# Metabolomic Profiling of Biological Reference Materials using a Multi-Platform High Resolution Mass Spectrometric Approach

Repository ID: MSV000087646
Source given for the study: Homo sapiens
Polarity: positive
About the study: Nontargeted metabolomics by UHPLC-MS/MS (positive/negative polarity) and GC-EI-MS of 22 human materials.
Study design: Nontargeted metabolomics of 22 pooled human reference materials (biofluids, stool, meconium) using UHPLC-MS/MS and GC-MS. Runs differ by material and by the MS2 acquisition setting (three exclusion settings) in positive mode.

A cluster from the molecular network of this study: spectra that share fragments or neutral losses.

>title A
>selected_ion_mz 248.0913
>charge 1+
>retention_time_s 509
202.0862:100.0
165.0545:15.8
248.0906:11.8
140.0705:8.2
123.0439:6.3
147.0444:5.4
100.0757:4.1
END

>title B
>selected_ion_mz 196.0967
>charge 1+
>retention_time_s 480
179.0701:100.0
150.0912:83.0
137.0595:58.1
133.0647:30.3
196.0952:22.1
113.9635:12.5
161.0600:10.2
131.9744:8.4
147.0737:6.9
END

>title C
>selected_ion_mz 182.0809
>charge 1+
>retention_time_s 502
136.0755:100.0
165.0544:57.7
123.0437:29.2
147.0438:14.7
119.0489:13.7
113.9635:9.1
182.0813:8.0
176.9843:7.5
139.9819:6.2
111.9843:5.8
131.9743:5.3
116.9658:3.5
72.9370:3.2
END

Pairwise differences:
B = C +CH2 (14.0158)
A = C +C4H2O (66.0104)

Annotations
C: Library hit: Tyrosine; C9H11NO3; [M+H]+; NC(Cc1ccc(O)cc1)C(=O)O. Class: Carboxylic acids and derivatives.
B: Fragments: 179.0701 C10H11O3+, 150.0912 C9H12NO+, 137.0595 C8H9O2+. C10H14NO3+; most likely C10H13NO3 as [M+H]+. No structure assigned.
A: C13H14NO4+; most likely C13H13NO4 as [M+H]+. No structure assigned.
